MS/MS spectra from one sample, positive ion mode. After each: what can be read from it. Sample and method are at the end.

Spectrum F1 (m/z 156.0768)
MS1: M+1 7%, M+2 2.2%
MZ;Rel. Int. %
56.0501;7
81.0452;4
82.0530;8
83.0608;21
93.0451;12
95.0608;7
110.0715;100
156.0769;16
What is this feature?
[M+H]+ of histidine (C6H9N3O2); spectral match. NC(Cc1cnc[nH]1)C(=O)O Stereochemistry is not determined. (Organic acids and derivatives / Carboxylic acids and derivatives). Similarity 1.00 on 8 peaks. It comes off at 2.9 min. Energy setting: 57.
Fragment ions: 156.0769 = C6H10N3O2+ precursor | 110.0715 = C5H8N3+ histidine immonium | 95.0608 = C5H7N2+ (CH3NO2 lost) | 93.0451 = C5H5N2+ (CH5NO2 lost) | 83.0608 = C4H7N2+ (piece *Cc1cnc[nH]1) | 81.0452 = C4H5N2+ (piece *Cc1cnc[nH]1) | 56.0501 = C3H6N+

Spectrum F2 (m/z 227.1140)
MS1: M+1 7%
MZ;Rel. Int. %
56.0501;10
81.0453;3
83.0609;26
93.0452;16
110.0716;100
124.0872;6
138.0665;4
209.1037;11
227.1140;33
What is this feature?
Ion formula C9H15N4O3+; adduct and structure open. Class: Carboxylic acids and derivatives. Estimated probability 1.00. It comes off at 2.9 min. Energy setting: 57.
Fragment ions: 227.1140 = C9H15N4O3+ precursor | 209.1037 = C9H13N4O2+ (H2O lost) | 124.0872 = C6H10N3+ | 110.0716 = C5H8N3+ | 93.0452 = C5H5N2+ | 83.0609 = C4H7N2+ | 56.0501 = C3H6N+

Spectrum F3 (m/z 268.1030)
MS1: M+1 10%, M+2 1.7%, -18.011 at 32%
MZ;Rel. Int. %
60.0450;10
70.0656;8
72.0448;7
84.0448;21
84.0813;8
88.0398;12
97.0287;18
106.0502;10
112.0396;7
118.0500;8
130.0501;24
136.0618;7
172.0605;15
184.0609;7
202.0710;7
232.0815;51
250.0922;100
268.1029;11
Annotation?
Ion C9H18NO8+, likely [M+H]+ of C9H17NO8; structure open. Estimated probability 0.97. It comes off at 2.9 min. Energy setting: 57.
Fragment ions: 268.1029 = C9H18NO8+ precursor | 250.0922 = C9H16NO7+ (H2O lost) | 232.0815 = C9H14NO6+ (2 H2O lost) | 202.0710 = C8H12NO5+ (CH6O3 lost) | 184.0609 = C8H10NO4+ (CH8O4 lost) | 172.0605 = C7H10NO4+ (C2H8O4 lost) | 136.0618 = C4H10NO4+ | 130.0501 = C5H8NO3+ | 118.0500 = C4H8NO3+ | 112.0396 = C5H6NO2+ | 106.0502 = C3H8NO3+ | 97.0287 = C5H5O2+ | 88.0398 = C3H6NO2+ | 84.0813 = C5H10N+ | 84.0448 = C4H6NO+ | 72.0448 = C3H6NO+ | 70.0656 = C4H8N+ | 60.0450 = C2H6NO+
Ranked candidates for C9H17NO8 [M+H]+: N-(1-Deoxy-1-fructosyl)serine, O=C(O)C(CO)NCC1(O)OC(CO)C(O)C1O (0.11) | none of these (0.89)

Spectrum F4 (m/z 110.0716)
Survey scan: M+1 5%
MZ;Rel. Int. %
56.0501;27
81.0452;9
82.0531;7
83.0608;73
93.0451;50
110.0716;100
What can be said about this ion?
Ion formula C5H8N3+; adduct and structure open. May be an in-source fragment. Estimated probability 1.00. It comes off at 2.9 min. Energy setting: 57.
Fragment ions: 110.0716 = C5H8N3+ precursor | 93.0451 = C5H5N2+ (NH3 lost) | 83.0608 = C4H7N2+ (HCN lost) | 81.0452 = C4H5N2+ (CH3N lost) | 56.0501 = C3H6N+ (C2H2N2 lost)

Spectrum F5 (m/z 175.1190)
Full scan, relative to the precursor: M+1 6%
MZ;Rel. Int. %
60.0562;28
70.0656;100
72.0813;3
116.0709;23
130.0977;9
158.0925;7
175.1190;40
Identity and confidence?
Putatively Arginine (C6H14N4O2, [M+H]+): N=C(N)NCCCC(N)C(=O)O. It comes off at 2.9 min. Energy setting: 57.
Fragment ions: 175.1190 = C6H15N4O2+ precursor | 158.0925 = C6H12N3O2+ (NH3 lost) | 130.0977 = C5H12N3O+ (CH3NO lost) | 116.0709 = C5H10NO2+ (piece *CCCC(N)C(=O)O) | 72.0813 = C4H10N+ | 70.0656 = C4H8N+

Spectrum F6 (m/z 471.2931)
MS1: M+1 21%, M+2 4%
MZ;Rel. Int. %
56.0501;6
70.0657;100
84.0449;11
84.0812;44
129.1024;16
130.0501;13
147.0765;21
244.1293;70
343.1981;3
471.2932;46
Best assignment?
Ion C21H39N6O6+, likely [M+H]+ of C21H38N6O6; structure open. Estimated probability 0.98. It comes off at 2.9 min. Energy setting: 57.
Fragment ions: 471.2932 = C21H39N6O6+ precursor | 244.1293 = C10H18N3O4+ | 147.0765 = C5H11N2O3+ | 130.0501 = C5H8NO3+ | 129.1024 = C6H13N2O+ | 84.0812 = C5H10N+ | 84.0449 = C4H6NO+ | 70.0657 = C4H8N+ | 56.0501 = C3H6N+
Ranked candidates for C21H38N6O6 [M+H]+: CC(C)C(NC(=O)C(N)CCCCN)C(=O)N1CCCC1C(=O)NC(CCC(N)=O)C(=O)O (in silico) (0.20) | none of these (0.80)

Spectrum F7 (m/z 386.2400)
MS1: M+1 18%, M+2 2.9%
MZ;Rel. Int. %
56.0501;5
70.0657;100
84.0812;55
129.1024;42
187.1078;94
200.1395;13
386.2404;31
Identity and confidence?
Ion C17H32N5O5+, likely [M+H]+ of C17H31N5O5; structure open. Class: Polypeptides. Estimated probability 1.00. It comes off at 2.9 min. Energy setting: 57.
Fragment ions: 386.2404 = C17H32N5O5+ precursor | 200.1395 = C9H18N3O2+ | 187.1078 = C8H15N2O3+ | 129.1024 = C6H13N2O+ | 84.0812 = C5H10N+ | 70.0657 = C4H8N+ | 56.0501 = C3H6N+
Ranked candidates for C17H31N5O5 [M+H]+: CC(NC(=O)C1CCCN1C(=O)C(C)NC(=O)C(N)CCCCN)C(=O)O (in silico) (0.14) | CC(N)C(=O)NC(CCCCN)C(=O)N1CCCC1C(=O)NC(C)C(=O)O (in silico) (0.03) | none of these (0.83)

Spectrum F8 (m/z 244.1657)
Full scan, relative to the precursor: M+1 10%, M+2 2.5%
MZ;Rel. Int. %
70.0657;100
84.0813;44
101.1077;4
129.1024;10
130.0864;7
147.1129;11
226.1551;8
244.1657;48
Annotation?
Ion formula C11H22N3O3+; adduct and structure open. Class: Carboxylic acids and derivatives. Estimated probability 1.00. It comes off at 2.9 min. Energy setting: 57.
Fragment ions: 244.1657 = C11H22N3O3+ precursor | 226.1551 = C11H20N3O2+ (H2O lost) | 147.1129 = C6H15N2O2+ (C5H7NO lost) | 130.0864 = C6H12NO2+ | 129.1024 = C6H13N2O+ | 101.1077 = C5H13N2+ | 84.0813 = C5H10N+ | 70.0657 = C4H8N+

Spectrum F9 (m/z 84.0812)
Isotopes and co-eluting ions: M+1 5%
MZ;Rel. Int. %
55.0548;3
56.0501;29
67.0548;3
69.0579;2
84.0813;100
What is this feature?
Ion formula C5H10N+; adduct and structure open. Estimated probability 1.00. It comes off at 3.0 min. Energy setting: 57.
Fragment ions: 84.0813 = C5H10N+ precursor | 67.0548 = C5H7+ (NH3 lost) | 56.0501 = C3H6N+ (C2H4 lost) | 55.0548 = C4H7+ (CH3N lost)
Ranked candidates: Prolinol, OCC1CCCN1 as [M+H-H2O]+ (0.16) | piperidin-3-ol, OC1CCCNC1 as [M+H-H2O]+ (0.10) | Tetrahydropyridine, C1=CNCCC1 as [M+H]+ (0.05) | none of these (0.69)

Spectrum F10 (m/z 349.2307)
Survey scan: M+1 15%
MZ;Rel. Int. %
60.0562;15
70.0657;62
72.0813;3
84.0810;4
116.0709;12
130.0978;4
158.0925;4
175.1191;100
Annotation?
Ion formula C12H29N8O4+; adduct and structure open. Class: Carboxylic acids and derivatives. Estimated probability 0.99. It comes off at 3.0 min. Energy setting: 57.
Fragment ions: 175.1191 = C6H15N4O2+ | 130.0978 = C5H12N3O+ | 116.0709 = C5H10NO2+ | 70.0657 = C4H8N+

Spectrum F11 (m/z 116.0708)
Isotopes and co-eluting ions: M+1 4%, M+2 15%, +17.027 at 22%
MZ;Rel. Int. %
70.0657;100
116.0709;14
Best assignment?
Ion formula C5H10NO2+; adduct and structure open. Class: Carboxylic acids and derivatives. May be an in-source fragment. Estimated probability 1.00. It comes off at 3.0 min. Energy setting: 57.
Fragment ions: 116.0709 = C5H10NO2+ precursor | 70.0657 = C4H8N+ (CH2O2 lost)

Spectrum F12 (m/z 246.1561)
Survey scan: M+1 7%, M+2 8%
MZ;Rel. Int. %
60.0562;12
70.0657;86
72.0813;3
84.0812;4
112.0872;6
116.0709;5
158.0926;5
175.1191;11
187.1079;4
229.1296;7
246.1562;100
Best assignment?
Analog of 2-(2-amino-5-carbamimidamidopentanamido)-3-methylpentanoic acid (CCC(C)C(NC(=O)C(N)CCCN=C(N)N)C(=O)O); mass difference -42.0470, -C3H6. (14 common, 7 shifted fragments) Ion C9H20N5O3+, neutral C9H19N5O3. Treat the relationship as a lead only. It comes off at 3.0 min. Energy setting: 57.
Fragment ions: 246.1562 = C9H20N5O3+ precursor | 229.1296 = C9H17N4O3+ (NH3 lost) | 187.1079 = C8H15N2O3+ (CH5N3 lost) | 175.1191 = C6H15N4O2+ (C3H5NO lost) | 158.0926 = C6H12N3O2+ (C3H8N2O lost) | 116.0709 = C5H10NO2+ | 112.0872 = C5H10N3+ | 84.0812 = C5H10N+ | 72.0813 = C4H10N+ | 70.0657 = C4H8N+

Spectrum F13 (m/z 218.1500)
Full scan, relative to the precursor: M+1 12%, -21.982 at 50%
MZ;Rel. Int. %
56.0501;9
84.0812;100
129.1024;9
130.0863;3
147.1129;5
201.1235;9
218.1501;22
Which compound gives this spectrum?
Ion formula C9H20N3O3+; adduct and structure open. Class: Carboxylic acids and derivatives. Estimated probability 1.00. It comes off at 3.0 min. Energy setting: 57.
Fragment ions: 218.1501 = C9H20N3O3+ precursor | 201.1235 = C9H17N2O3+ (NH3 lost) | 147.1129 = C6H15N2O2+ (C3H5NO lost) | 129.1024 = C6H13N2O+ (C3H7NO2 lost) | 84.0812 = C5H10N+ | 56.0501 = C3H6N+

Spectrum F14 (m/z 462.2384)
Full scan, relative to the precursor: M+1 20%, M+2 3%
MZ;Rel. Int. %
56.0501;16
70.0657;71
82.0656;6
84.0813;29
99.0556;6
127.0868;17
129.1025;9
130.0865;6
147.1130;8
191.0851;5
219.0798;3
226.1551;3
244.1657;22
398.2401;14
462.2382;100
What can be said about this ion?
Ion C19H36N5O6S+, likely [M+H]+ of C19H35N5O6S; structure open. Estimated probability 0.97. It comes off at 3.0 min. Energy setting: 57.
Fragment ions: 462.2382 = C19H36N5O6S+ precursor | 398.2401 = C18H32N5O5+ (CH4OS lost) | 244.1657 = C11H22N3O3+ | 147.1130 = C6H15N2O2+ | 130.0865 = C6H12NO2+ | 129.1025 = C6H13N2O+ | 127.0868 = C6H11N2O+ | 99.0556 = C4H7N2O+ | 84.0813 = C5H10N+ | 82.0656 = C5H8N+ | 70.0657 = C4H8N+ | 56.0501 = C3H6N+
Ranked candidates for C19H35N5O6S [M+H]+: CC(NC(=O)C(N)CCS(C)=O)C(=O)N1CCCC1C(=O)NC(CCCCN)C(=O)O (in silico) (0.13) | none of these (0.87)

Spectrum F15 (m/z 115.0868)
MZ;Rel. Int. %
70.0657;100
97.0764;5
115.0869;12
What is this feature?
Ion formula C5H11N2O+; adduct and structure open. Class: Carboxylic acids and derivatives. Estimated probability 1.00. It comes off at 3.0 min. Energy setting: 57.
Fragment ions: 115.0869 = C5H11N2O+ precursor | 97.0764 = C5H9N2+ (H2O lost) | 70.0657 = C4H8N+ (CH3NO lost)
Ranked candidates: 3-aminopiperidin-2-one, NC1CCCNC1=O as [M+H]+ (0.34) | Ornithine, NCCCC(N)C(=O)O as [M+H-H2O]+ (0.28) | prolinamide, NC(=O)C1CCCN1 as [M+H]+ (0.07) | none of these (0.31)

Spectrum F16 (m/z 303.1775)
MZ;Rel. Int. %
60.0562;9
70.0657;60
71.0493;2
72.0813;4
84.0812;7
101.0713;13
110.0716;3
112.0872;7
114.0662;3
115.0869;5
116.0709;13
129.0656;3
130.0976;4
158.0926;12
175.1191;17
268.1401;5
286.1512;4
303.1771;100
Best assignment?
Ion formula C11H23N6O4+; adduct and structure open. Class: Polypeptides. Estimated probability 1.00. It comes off at 3.0 min. Energy setting: 57.
Fragment ions: 303.1771 = C11H23N6O4+ precursor | 286.1512 = C11H20N5O4+ (NH3 lost) | 175.1191 = C6H15N4O2+ | 158.0926 = C6H12N3O2+ | 130.0976 = C5H12N3O+ | 129.0656 = C5H9N2O2+ | 116.0709 = C5H10NO2+ | 115.0869 = C5H11N2O+ | 114.0662 = C4H8N3O+ | 112.0872 = C5H10N3+ | 110.0716 = C5H8N3+ | 101.0713 = C4H9N2O+ | 84.0812 = C5H10N+ | 72.0813 = C4H10N+ | 70.0657 = C4H8N+

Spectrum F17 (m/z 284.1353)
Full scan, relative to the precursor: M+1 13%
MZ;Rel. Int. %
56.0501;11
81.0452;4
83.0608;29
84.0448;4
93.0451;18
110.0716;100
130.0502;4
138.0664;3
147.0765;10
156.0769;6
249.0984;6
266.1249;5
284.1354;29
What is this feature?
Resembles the [M+H]+ spectrum of Carnosine (NCCC(=O)NC(Cc1c[nH]cn1)C(=O)O, m/z 227.1139); the precursor differs by +C2H3NO. 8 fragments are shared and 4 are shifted. Likely C11H17N5O4, observed as [M+H]+. Treat the relationship as a lead only. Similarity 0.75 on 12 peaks. It comes off at 3.0 min. Energy setting: 57.
Fragment ions: 284.1354 = C11H18N5O4+ precursor | 266.1249 = C11H16N5O3+ (H2O lost) | 249.0984 = C11H13N4O3+ (H2O + NH3 lost) | 156.0769 = C6H10N3O2+ | 138.0664 = C6H8N3O+ | 110.0716 = C5H8N3+ | 93.0451 = C5H5N2+ | 83.0608 = C4H7N2+ | 81.0452 = C4H5N2+ | 56.0501 = C3H6N+

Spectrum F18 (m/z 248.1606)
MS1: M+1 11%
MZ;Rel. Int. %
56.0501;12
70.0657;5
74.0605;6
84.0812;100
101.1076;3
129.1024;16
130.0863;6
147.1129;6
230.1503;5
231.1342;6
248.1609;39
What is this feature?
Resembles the [M+H]+ spectrum of Lysyl-serine (NCCCCC(N)C(=O)NC(CO)C(=O)O, m/z 234.1448); the precursor differs by +CH2. (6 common, 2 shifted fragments) Formula C10H21N3O4, [M+H]+. Probably one more CH2 (methylated form or homolog); the site is not known. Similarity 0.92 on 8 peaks. It comes off at 3.0 min. Energy setting: 57.
Fragment ions: 248.1609 = C10H22N3O4+ precursor | 231.1342 = C10H19N2O4+ (NH3 lost) | 230.1503 = C10H20N3O3+ (H2O lost) | 147.1129 = C6H15N2O2+ | 130.0863 = C6H12NO2+ | 129.1024 = C6H13N2O+ | 101.1076 = C5H13N2+ | 84.0812 = C5H10N+ | 70.0657 = C4H8N+ | 56.0501 = C3H6N+

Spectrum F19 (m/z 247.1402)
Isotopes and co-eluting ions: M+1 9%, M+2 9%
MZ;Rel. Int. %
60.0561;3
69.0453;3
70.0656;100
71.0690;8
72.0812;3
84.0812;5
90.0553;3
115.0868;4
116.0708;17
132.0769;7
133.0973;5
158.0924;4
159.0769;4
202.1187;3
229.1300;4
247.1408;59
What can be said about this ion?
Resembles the [M+H]+ spectrum of Targinine (CNC(=N)NCCCC(N)C(=O)O, m/z 189.1346); the precursor differs by +C2H2O2. 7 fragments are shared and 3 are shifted. Likely C9H18N4O4, observed as [M+H]+. The formula is firmer than the structure. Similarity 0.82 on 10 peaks. It comes off at 3.0 min. Energy setting: 57.
Fragment ions: 247.1408 = C9H19N4O4+ precursor | 202.1187 = C8H16N3O3+ (CH3NO lost) | 158.0924 = C6H12N3O2+ (C3H7NO2 lost) | 133.0973 = C5H13N2O2+ | 132.0769 = C4H10N3O2+ | 116.0708 = C5H10NO2+ | 115.0868 = C5H11N2O+ | 72.0812 = C4H10N+ | 70.0656 = C4H8N+

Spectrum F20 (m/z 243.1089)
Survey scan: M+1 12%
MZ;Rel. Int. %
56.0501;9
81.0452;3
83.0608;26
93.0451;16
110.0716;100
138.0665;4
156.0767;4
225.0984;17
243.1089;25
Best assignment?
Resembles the [M+H]+ spectrum of N-Acetyl-L-carnosine (CC(=O)NCCC(=O)NC(Cc1cnc[nH]1)C(=O)O, m/z 269.1244); the precursor differs by -C2H2. 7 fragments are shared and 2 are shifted. Ion C9H15N4O4+, neutral C9H14N4O4. Probably C2H2 fewer; the site is not known. Treat the relationship as a lead only. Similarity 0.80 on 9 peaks. It comes off at 3.0 min. Energy setting: 57.
Fragment ions: 243.1089 = C9H15N4O4+ precursor | 225.0984 = C9H13N4O3+ (H2O lost) | 156.0767 = C6H10N3O2+ (C3H5NO2 lost) | 138.0665 = C6H8N3O+ | 110.0716 = C5H8N3+ | 93.0451 = C5H5N2+ | 83.0608 = C4H7N2+ | 81.0452 = C4H5N2+ | 56.0501 = C3H6N+

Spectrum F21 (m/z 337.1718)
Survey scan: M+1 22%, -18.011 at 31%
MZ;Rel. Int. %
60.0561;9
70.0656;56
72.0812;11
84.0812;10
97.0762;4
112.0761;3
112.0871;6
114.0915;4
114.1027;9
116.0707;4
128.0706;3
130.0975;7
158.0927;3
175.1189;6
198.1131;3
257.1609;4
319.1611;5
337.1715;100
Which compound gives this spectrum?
Ion C12H25N4O7+, likely [M+H]+ of C12H24N4O7; structure open. Estimated probability 0.97. It comes off at 3.0 min. Energy setting: 57.
Fragment ions: 337.1715 = C12H25N4O7+ precursor | 257.1609 = C11H21N4O3+ (CH4O4 lost) | 198.1131 = C10H16NO3+ | 175.1189 = C6H15N4O2+ | 158.0927 = C6H12N3O2+ | 130.0975 = C5H12N3O+ | 128.0706 = C6H10NO2+ | 116.0707 = C5H10NO2+ | 114.1027 = C5H12N3+ | 114.0915 = C6H12NO+ | 112.0871 = C5H10N3+ | 112.0761 = C6H10NO+ | 97.0762 = C5H9N2+ | 84.0812 = C5H10N+ | 72.0812 = C4H10N+ | 70.0656 = C4H8N+
Ranked candidates for C12H24N4O7 [M+H]+: N2-Fructopyranosylarginine, N=C(N)NCCCC(NCC1(O)OCC(O)C(O)C1O)C(=O)O (0.22) | NC(N)=NCCCC(NCC(=O)C(O)C(O)C(O)CO)C(=O)O (0.09) | NC(N)=NCCCC(NC1C(O)OC(CO)C(O)C1O)C(=O)O (0.05) | none of these (0.64)

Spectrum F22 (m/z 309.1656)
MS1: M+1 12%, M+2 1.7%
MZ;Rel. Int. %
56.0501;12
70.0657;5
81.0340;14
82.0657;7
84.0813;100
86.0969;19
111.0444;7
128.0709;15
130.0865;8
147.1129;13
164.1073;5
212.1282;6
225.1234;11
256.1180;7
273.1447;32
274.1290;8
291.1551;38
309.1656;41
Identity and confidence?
Level 3: C12H24N2O7 | [M+H]+ | fructosyl-lysine or isomer | NC(CCCCNCC(=O)C(O)C(O)C(O)CO)C(=O)O. It comes off at 3.0 min. Energy setting: 57.
Fragment ions: 309.1656 = C12H25N2O7+ precursor | 291.1551 = C12H23N2O6+ (H2O lost) | 273.1447 = C12H21N2O5+ (2 H2O lost) | 225.1234 = C11H17N2O3+ (CH8O4 lost) | 212.1282 = C11H18NO3+ (CH7NO4 lost) | 164.1073 = C10H14NO+ | 147.1129 = C6H15N2O2+ | 130.0865 = C6H12NO2+ | 128.0709 = C6H10NO2+ | 111.0444 = C6H7O2+ | 84.0813 = C5H10N+ | 82.0657 = C5H8N+ | 81.0340 = C5H5O+ | 70.0657 = C4H8N+ | 56.0501 = C3H6N+

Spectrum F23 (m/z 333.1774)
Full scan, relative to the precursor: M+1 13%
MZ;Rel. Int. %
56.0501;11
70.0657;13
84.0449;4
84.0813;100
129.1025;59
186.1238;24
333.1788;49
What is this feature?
Ion C13H25N4O6+, likely [M+H]+ of C13H24N4O6; structure open. Estimated probability 1.00. It comes off at 3.0 min. Energy setting: 57.
Fragment ions: 333.1788 = C13H25N4O6+ precursor | 186.1238 = C8H16N3O2+ | 129.1025 = C6H13N2O+ | 84.0813 = C5H10N+ | 70.0657 = C4H8N+ | 56.0501 = C3H6N+
Ranked candidates for C13H24N4O6 [M+H]+: Lys-Gly-Glu, NCCCCC(N)C(=O)NCC(=O)NC(CCC(=O)O)C(=O)O (0.17) | Gly-Lys-Glu, NCCCCC(NC(=O)CN)C(=O)NC(CCC(=O)O)C(=O)O (0.11) | none of these (0.72)

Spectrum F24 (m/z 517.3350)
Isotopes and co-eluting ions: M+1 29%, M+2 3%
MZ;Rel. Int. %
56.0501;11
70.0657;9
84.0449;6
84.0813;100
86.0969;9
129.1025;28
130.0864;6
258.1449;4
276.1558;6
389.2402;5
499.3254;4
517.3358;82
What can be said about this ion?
Ion C23H45N6O7+, likely [M+H]+ of C23H44N6O7; structure open. Class: Polypeptides. Estimated probability 0.98. It comes off at 3.1 min. Energy setting: 57.
Fragment ions: 517.3358 = C23H45N6O7+ precursor | 499.3254 = C23H43N6O6+ (H2O lost) | 389.2402 = C17H33N4O6+ | 276.1558 = C11H22N3O5+ | 130.0864 = C6H12NO2+ | 129.1025 = C6H13N2O+ | 86.0969 = C5H12N+ | 84.0813 = C5H10N+ | 84.0449 = C4H6NO+ | 70.0657 = C4H8N+ | 56.0501 = C3H6N+

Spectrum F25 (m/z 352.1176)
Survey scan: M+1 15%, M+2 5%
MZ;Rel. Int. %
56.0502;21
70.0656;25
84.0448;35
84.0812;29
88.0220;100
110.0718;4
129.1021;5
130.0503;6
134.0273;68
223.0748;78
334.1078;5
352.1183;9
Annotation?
Ion C12H22N3O7S+, likely [M+H]+ of C12H21N3O7S; structure open. Estimated probability 1.00. It comes off at 3.1 min. Energy setting: 57.
Fragment ions: 352.1183 = C12H22N3O7S+ precursor | 334.1078 = C12H20N3O6S+ (H2O lost) | 223.0748 = C7H15N2O4S+ | 134.0273 = C4H8NO2S+ | 130.0503 = C5H8NO3+ | 129.1021 = C6H13N2O+ | 110.0718 = C5H8N3+ | 88.0220 = C3H6NS+ | 84.0812 = C5H10N+ | 84.0448 = C4H6NO+ | 70.0656 = C4H8N+ | 56.0502 = C3H6N+
Ranked candidates for C12H21N3O7S [M+H]+: NC(CCC(=O)NC(CCSCC(N)C(=O)O)C(=O)O)C(=O)O (in silico) (0.14) | NC(CCSCC(NC(=O)CCC(N)C(=O)O)C(=O)O)C(=O)O (in silico) (0.05) | none of these (0.81)

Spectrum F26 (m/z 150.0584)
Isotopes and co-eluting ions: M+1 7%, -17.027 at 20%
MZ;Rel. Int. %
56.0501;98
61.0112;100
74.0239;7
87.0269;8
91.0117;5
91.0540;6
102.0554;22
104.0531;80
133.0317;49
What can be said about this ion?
Level 2: Methionine | C5H11NO2S | [M+H]+ | C(CC(N)C(=O)O)SC. Compound class: Carboxylic acids and derivatives. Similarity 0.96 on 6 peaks. It comes off at 3.1 min. Energy setting: 57.
Fragment ions: 133.0317 = C5H9O2S+ (NH3 lost) | 104.0531 = C4H10NS+ (CH2O2 lost) | 102.0554 = C4H8NO2+ (CH4S lost) | 87.0269 = C4H7S+ (CH5NO2 lost) | 61.0112 = C2H5S+ (C3H7NO2 lost) | 56.0501 = C3H6N+ (C2H6O2S lost)

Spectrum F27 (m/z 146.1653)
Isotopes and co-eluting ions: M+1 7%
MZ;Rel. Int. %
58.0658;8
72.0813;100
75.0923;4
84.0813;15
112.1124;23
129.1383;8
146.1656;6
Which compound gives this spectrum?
[M+H]+, C7H19N3, NCCCCNCCCN, spermidine [level 2]. (Organic nitrogen compounds > Organonitrogen compounds). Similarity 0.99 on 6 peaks. It comes off at 3.2 min. Energy setting: 57.
Fragment ions: 146.1656 = C7H20N3+ precursor | 129.1383 = C7H17N2+ (NH3 lost) | 75.0923 = C3H11N2+ (C4H9N lost) | 72.0813 = C4H10N+ (piece *CCCCN) | 58.0658 = C3H8N+ (C4H12N2 lost)

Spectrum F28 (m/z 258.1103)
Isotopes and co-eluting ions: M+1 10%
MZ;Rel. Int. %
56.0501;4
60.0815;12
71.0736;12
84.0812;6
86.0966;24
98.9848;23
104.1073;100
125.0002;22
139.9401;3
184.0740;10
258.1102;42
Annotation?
C8H20NO6P, seen as [M+H]+. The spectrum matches Glycero-3-phosphocholine, C[N+](C)(C)CCOP(=O)([O-])OCC(O)CO (MSI level 2). Belongs to Lipids and lipid-like molecules > Glycerophospholipids. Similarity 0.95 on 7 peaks. It comes off at 3.2 min. Energy setting: 57.
Fragment ions: 258.1102 = C8H21NO6P+ precursor | 184.0740 = C5H15NO4P+ (C3H6O2 lost) | 125.0002 = C2H6O4P+ | 104.1073 = C5H14NO+ | 98.9848 = H4O4P+ | 86.0966 = C5H12N+ | 60.0815 = C3H10N+

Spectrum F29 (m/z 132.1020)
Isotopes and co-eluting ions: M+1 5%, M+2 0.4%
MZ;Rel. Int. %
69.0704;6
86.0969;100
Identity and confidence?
Ion C6H14NO2+, likely [M+H]+ of C6H13NO2; structure open. Class: Carboxylic acids and derivatives. Estimated probability 0.96. It comes off at 3.2 min. Energy setting: 57.
Fragment ions: 86.0969 = C5H12N+ (CH2O2 lost) | 69.0704 = C5H9+ (CH5NO2 lost)
Ranked candidates for C6H13NO2 [M+H]+: Leucine, CC(C)CC(N)C(=O)O (0.16) | Isoleucine, CCC(C)C(N)C(=O)O (0.10) | Norleucine, CCCCC(N)C(=O)O (0.04) | none of these (0.70)

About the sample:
Instrument: Thermo Q Exactive HF hybrid Orbitrap
Treatment: vehicle (DMSO)
Material: bacterial growth medium
Run type: medium control
Dose: 20 µM
Medium: Brain Heart Infusion
Sample metadata: factor: DMSO2
Project: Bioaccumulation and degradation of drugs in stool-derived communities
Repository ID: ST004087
